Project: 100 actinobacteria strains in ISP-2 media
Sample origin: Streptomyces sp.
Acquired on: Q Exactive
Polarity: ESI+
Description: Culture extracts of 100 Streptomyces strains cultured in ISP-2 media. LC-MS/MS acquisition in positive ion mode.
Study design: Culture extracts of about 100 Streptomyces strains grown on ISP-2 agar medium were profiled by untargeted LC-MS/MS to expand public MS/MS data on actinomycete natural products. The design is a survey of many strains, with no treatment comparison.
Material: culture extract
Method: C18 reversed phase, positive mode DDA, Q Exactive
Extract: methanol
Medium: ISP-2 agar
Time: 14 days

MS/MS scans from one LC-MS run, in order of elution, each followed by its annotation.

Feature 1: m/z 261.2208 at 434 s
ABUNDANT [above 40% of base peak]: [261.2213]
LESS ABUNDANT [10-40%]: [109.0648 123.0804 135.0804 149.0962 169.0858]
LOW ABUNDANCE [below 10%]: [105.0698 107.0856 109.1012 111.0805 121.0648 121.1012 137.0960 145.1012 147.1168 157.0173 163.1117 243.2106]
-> The ion is C18H29O+. (p = 0.99).
Annotated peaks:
- 105.0698 C8H9+
- 107.0856 C8H11+
- 109.0648 C7H9O+
- 109.1012 C8H13+
- 111.0805 C7H11O+
- 121.0648 C8H9O+
- 121.1012 C9H13+
- 123.0804 C8H11O+
- 135.0804 C9H11O+
- 137.0960 C9H13O+
- 145.1012 C11H13+
- 147.1168 C11H15+
- 149.0962 C10H13O+
- 163.1117 C11H15O+
- 243.2106 C18H27+
- 261.2213 precursor
Structure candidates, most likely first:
- CC(=O)C=CC1=C(C)CCC2C(C)(C)CCCC12C as [M+H]+: 0.08
- CC(=O)C=CC=C(C)C=CC1C(C)CCCC1(C)C as [M+H]+: 0.06
- CC(=O)C=CC1C(C)(O)CCC2C(C)(C)CCCC21C as [M+H-H2O]+: 0.03
- other: 0.83

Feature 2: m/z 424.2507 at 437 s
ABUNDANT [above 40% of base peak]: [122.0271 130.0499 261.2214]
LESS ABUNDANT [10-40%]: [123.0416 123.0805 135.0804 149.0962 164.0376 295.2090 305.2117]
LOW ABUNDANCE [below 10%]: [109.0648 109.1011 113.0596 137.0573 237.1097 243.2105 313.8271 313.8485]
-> Ion C23H38NO4S+, likely [M+H]+ of C23H37NO4S; structure open. (p = 0.95).
Annotated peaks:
- 109.0648 C7H9O+
- 109.1011 C8H13+
- 113.0596 C6H9O2+
- 122.0271 C3H8NO2S+
- 123.0805 C8H11O+
- 130.0499 C5H8NO3+
- 135.0804 C9H11O+
- 149.0962 C10H13O+
- 164.0376 C5H10NO3S+
- 243.2105 C18H27+
- 261.2214 C18H29O+
- 295.2090 C18H31OS+
- 305.2117 C19H29O3+

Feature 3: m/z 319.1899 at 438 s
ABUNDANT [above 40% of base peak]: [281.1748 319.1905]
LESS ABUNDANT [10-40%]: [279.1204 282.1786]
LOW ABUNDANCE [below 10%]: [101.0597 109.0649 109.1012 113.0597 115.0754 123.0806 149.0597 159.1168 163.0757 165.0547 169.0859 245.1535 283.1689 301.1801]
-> Tentative composition C19H27O4+. (p = 0.80).
Annotated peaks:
- 109.0649 C7H9O+
- 109.1012 C8H13+
- 113.0597 C6H9O2+
- 115.0754 C6H11O2+
- 123.0806 C8H11O+
- 149.0597 C9H9O2+
- 165.0547 C9H9O3+
- 281.1748 C16H25O4+
- 283.1689 C19H23O2+
- 301.1801 C19H25O3+
- 319.1905 precursor

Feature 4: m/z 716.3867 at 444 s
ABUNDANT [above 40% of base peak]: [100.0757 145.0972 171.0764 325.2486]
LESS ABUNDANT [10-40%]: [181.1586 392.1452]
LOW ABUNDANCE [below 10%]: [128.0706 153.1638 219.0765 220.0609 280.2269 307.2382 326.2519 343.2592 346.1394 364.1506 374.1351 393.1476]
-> Ion C36H54N5O10+, likely [M+H]+ of C36H53N5O10; structure open. (p = 0.98).
Annotated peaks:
- 100.0757 C5H10NO+
- 128.0706 C6H10NO2+
- 145.0972 C6H13N2O2+
- 153.1638 C11H21+
- 171.0764 C7H11N2O3+
- 181.1586 C12H21O+
- 307.2382 C18H31N2O2+
- 325.2486 C18H33N2O3+
- 343.2592 C18H35N2O4+
- 346.1394 C17H20N3O5+
- 364.1506 C17H22N3O6+
- 374.1351 C18H20N3O6+
Structure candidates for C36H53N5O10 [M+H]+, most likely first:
- amamistatin B, CCCCCCCC(OC(=O)C(CCCCN(O)C=O)NC(=O)c1nc(-c2ccccc2O)oc1C)C(C)(C)C(=O)NC1CCCCN(O)C1=O: 0.30
- other: 0.70

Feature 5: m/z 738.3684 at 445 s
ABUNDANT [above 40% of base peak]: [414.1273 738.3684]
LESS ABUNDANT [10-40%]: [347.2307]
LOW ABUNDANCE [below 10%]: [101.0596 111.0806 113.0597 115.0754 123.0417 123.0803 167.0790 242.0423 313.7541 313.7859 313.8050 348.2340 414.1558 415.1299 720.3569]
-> Ion C36H53N5NaO10+, likely [M+Na]+ of C36H53N5O10; structure open. (p = 0.97).
Annotated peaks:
- 123.0803 C8H11O+
- 167.0790 C6H12N2NaO2+
- 242.0423 C11H9NNaO4+
- 738.3684 precursor
Structure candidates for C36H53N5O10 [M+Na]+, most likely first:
- amamistatin B, CCCCCCCC(OC(=O)C(CCCCN(O)C=O)NC(=O)c1nc(-c2ccccc2O)oc1C)C(C)(C)C(=O)NC1CCCCN(O)C1=O: 0.30
- CCCCCCCCC(OC(=O)C(CCCCN(O)C=O)NC(=O)c1nc(-c2ccccc2O)oc1C)C(C)C(=O)NC1CCCCN(O)C1=O (in silico): 0.03
- other: 0.67
